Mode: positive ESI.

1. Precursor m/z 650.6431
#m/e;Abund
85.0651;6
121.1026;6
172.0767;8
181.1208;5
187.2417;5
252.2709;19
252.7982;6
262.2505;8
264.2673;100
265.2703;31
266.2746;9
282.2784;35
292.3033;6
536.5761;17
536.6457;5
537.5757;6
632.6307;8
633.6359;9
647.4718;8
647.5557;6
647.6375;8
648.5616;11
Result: Cer 18:1;O2/24:0, C42H83NO3, [M+H]+; ceramide by its class-specific fragments. Retention 760 s.
Peaks:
  m/z 85.0651 C5H9O+
  m/z 282.2784 C18H36NO+
  m/z 536.5761 C36H74NO+
  m/z 632.6307 C42H82NO2+ (H2O lost)

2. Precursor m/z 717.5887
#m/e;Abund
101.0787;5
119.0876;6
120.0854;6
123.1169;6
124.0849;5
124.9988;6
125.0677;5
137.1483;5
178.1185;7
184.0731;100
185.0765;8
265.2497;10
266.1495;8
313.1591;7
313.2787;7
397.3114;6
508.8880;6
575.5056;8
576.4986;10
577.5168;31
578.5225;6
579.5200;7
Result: SM 35:1;O2, C40H81N2O6P, [M+H]+; sphingomyelin by its class-specific fragments. Retention 698 s.
Peaks:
  m/z 123.1169 C9H15+
  m/z 266.1495 C11H25NO4P+

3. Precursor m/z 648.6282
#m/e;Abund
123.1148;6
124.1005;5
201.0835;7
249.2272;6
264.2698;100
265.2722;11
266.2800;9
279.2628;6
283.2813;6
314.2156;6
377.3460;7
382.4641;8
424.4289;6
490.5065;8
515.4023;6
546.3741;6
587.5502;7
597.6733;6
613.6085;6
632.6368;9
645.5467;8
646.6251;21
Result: [M+H]+ of Cer 18:1;O2/24:1, C42H81NO3 (rule-based lipid annotation). Retention 669 s.

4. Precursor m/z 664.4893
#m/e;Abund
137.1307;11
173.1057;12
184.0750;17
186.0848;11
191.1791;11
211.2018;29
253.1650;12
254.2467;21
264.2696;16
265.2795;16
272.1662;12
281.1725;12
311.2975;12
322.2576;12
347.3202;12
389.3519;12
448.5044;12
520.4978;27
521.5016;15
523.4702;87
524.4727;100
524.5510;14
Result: Ion formula C35H71NO8P+; adduct and structure open. Likely class: Glycerophospholipids. Confidence 0.98. Retention 555 s.
Peaks:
  m/z 191.1791 C14H23+
  m/z 254.2467 C16H32NO+
  m/z 322.2576 C16H36NO5+
  m/z 347.3202 C23H41NO+•
  m/z 523.4702 C33H63O4+

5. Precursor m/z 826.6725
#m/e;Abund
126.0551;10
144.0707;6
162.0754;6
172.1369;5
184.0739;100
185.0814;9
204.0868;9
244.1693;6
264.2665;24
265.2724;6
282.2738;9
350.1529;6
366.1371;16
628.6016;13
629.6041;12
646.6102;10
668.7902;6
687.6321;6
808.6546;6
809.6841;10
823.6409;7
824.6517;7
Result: ether phosphatidylcholine; PC O-40:3; C48H92NO7P; [M+H]+. Retention 492 s.
Peaks:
  m/z 126.0551 C6H8NO2+
  m/z 162.0754 C6H12NO4+
  m/z 185.0814 C9H13O4+
  m/z 244.1693 C16H22NO+
  m/z 628.6016 C42H78NO2+
  m/z 646.6102 C42H80NO3+
  m/z 687.6321 C45H83O4+
  m/z 808.6546 C48H91NO6P+ (H2O lost)

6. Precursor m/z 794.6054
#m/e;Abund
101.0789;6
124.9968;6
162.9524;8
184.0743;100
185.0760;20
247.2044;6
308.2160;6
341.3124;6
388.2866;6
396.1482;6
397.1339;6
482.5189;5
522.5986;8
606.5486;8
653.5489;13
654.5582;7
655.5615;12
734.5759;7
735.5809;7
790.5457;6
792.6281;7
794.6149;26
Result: ether phosphatidylcholine; PC O-38:5; C46H84NO7P; [M+H]+. Retention 603 s.
Peaks:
  m/z 247.2044 C17H27O+
  m/z 388.2866 C24H38NO3+
  m/z 522.5986 C36H76N+
  m/z 654.5582 C39H77NO4P+
  m/z 655.5615 C43H75O4+

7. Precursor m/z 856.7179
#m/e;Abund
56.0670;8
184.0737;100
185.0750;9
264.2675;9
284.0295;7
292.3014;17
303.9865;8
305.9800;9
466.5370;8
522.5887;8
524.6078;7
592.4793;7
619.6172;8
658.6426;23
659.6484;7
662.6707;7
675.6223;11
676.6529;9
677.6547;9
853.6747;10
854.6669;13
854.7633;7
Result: ether phosphatidylcholine; PC O-42:2; C50H98NO7P; [M+H]+. Retention 616 s.
Peaks:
  m/z 292.3014 C20H38N+
  m/z 466.5370 C32H68N+
  m/z 677.6547 C48H85O+

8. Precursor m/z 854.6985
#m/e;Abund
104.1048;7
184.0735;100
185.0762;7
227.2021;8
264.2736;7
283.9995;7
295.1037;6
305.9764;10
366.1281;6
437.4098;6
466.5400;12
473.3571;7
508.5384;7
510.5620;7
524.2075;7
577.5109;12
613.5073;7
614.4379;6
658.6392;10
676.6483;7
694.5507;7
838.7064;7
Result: ether phosphatidylcholine; PC O-42:3; C50H96NO7P; [M+H]+. Sum composition; the individual chains are not resolved. Retention 571 s.
Peaks:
  m/z 510.5620 C34H72NO+
  m/z 694.5507 C41H77NO5P+

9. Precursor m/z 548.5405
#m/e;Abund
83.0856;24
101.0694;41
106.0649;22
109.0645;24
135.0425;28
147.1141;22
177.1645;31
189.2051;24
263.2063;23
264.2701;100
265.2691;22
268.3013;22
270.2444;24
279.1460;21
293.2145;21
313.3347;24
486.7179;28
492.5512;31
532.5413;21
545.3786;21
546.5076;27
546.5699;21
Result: ceramide; Cer 18:1;O2/18:0; C36H71NO3; [M+H-H2O]+. Retention 716 s.
Peaks:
  m/z 83.0856 C6H11+
  m/z 106.0649 C7H8N+
  m/z 109.0645 C7H9O+
  m/z 177.1645 C13H21+
  m/z 268.3013 C18H38N+
  m/z 492.5512 C34H70N+ (C2O2 lost)

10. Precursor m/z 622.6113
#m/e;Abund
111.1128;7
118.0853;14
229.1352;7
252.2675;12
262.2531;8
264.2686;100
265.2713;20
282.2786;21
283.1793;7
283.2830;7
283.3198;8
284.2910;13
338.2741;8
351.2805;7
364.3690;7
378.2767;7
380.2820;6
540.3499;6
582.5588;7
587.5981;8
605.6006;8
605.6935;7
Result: Fragments are those of a ceramide. Mass fits Cer 18:1;O2/22:0, C40H79NO3, as [M+H]+. Double-bond positions are not determined. Retention 563 s.
Peaks:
  m/z 118.0853 C5H12NO2+
  m/z 252.2675 C17H34N+
  m/z 262.2531 C18H32N+
  m/z 282.2786 C18H36NO+

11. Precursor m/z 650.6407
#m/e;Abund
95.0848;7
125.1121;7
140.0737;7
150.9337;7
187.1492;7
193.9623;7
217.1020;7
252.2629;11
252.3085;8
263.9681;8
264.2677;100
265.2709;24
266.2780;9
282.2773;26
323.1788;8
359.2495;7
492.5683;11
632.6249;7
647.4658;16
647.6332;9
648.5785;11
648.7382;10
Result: ceramide; Cer 18:1;O2/24:0; C42H83NO3; [M+H]+. Retention 670 s.
Peaks:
  m/z 95.0848 C7H11+
  m/z 282.2773 C18H36NO+

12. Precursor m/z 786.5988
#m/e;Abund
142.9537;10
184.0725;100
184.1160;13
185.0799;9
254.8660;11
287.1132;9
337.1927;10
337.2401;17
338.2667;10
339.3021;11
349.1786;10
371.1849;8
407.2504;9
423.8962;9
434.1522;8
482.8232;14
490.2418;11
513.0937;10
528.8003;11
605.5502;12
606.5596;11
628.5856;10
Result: PC 36:2, C44H84NO8P, [M+H]+; phosphatidylcholine by its class-specific fragments. Retention 390 s.
Peaks:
  m/z 142.9537 C4O4P+
  m/z 185.0799 C9H13O4+
  m/z 337.2401 C23H31NO+•
  m/z 338.2667 C20H36NO3+
  m/z 339.3021 C25H39+
  m/z 605.5502 C39H73O4+
  m/z 628.5856 C38H78NO5+

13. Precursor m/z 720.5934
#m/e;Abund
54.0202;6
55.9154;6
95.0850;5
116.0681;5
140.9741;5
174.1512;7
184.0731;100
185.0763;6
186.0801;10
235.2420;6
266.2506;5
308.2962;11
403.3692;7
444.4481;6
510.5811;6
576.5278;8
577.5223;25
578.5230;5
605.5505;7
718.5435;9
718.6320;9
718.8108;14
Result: Level 3: PC O-32:0 | C40H82NO7P | [M+H]+. Sum composition; the individual chains are not resolved. Retention 691 s.
Peaks:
  m/z 95.0850 C7H11+
  m/z 235.2420 C17H31+
  m/z 308.2962 C20H38NO+
  m/z 605.5505 C39H73O4+

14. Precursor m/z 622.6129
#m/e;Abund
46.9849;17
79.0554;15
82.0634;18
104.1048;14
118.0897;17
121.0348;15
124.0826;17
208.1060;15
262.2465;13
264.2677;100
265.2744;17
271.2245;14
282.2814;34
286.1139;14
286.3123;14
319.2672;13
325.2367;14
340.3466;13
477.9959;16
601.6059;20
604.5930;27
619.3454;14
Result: Level 3: Cer 18:1;O2/22:0 | C40H79NO3 | [M+H]+. Double-bond positions are not determined. Retention 525 s.

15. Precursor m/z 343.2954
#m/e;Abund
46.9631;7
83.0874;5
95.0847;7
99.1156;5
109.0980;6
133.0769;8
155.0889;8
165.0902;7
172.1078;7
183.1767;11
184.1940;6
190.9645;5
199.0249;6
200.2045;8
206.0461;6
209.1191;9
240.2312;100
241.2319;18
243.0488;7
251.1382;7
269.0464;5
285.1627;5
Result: Ion formula C19H39N2O3+; adduct and structure open. Likely class: Carboxylic acids and derivatives. Confidence 1.00. Retention 328 s.
Peaks:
  m/z 95.0847 C7H11+
  m/z 99.1156 C7H15+
  m/z 133.0769 C8H9N2+
  m/z 165.0902 C10H13O2+
  m/z 240.2312 C15H30NO+

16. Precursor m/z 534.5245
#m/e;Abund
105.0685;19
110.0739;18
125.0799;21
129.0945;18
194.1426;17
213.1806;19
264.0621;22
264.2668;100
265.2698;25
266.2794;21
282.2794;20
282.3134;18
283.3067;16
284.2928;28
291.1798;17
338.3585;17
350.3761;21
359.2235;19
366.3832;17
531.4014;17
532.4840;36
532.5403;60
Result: [M+H-H2O]+ of Cer 18:1;O2/17:0, C35H69NO3 (rule-based lipid annotation). Retention 633 s.
Peaks:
  m/z 282.2794 C18H36NO+
  m/z 282.3134 C19H40N+
  m/z 284.2928 C18H38NO+
  m/z 350.3761 C24H48N+

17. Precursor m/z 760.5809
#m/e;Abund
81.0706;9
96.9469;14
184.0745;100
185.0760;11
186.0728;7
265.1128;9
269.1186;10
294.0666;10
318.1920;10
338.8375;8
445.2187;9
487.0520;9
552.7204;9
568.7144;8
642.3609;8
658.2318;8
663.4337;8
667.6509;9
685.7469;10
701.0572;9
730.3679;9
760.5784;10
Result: phosphatidylcholine; PC 34:1; C42H82NO8P; [M+H]+. Retention 386 s.
Peaks:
  m/z 81.0706 C6H9+
  m/z 269.1186 C17H17O3+
  m/z 760.5784 precursor

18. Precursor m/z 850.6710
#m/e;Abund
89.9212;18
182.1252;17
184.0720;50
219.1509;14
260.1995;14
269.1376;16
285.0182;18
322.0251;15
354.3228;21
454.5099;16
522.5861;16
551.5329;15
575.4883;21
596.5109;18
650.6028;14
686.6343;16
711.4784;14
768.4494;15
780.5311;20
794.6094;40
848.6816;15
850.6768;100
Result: ether phosphatidylcholine; PC O-42:5; C50H92NO7P; [M+H]+. Retention 678 s.
Peaks:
  m/z 260.1995 C17H26NO+
  m/z 794.6094 C46H85NO7P+ (C4H8 lost)
  m/z 850.6768 precursor

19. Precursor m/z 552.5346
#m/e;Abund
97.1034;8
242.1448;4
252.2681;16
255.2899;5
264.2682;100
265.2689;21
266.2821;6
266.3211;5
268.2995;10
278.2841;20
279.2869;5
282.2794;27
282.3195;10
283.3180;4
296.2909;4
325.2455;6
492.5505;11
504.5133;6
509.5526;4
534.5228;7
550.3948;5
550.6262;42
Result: Lipid: Cer 18:1;O2/17:0 (C35H69NO3, [M+H]+). Double-bond positions are not determined. Retention 627 s.
Peaks:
  m/z 252.2681 C17H34N+
  m/z 266.2821 C18H36N+
  m/z 268.2995 C18H38N+
  m/z 278.2841 C19H36N+
  m/z 282.2794 C18H36NO+
  m/z 504.5133 C34H66NO+ (CH4O2 lost)
  m/z 534.5228 C35H68NO2+ (H2O lost)

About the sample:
Study organism: Pseudomonas aeruginosa group
Instrument: maXis
Study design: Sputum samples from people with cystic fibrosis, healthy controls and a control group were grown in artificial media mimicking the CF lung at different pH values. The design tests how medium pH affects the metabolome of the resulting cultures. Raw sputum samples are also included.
This injection: material: sputum culture in artificial CF medium; setting: pH 6; health: cystic fibrosis
Data set: WinCF pH Experiments
Accession: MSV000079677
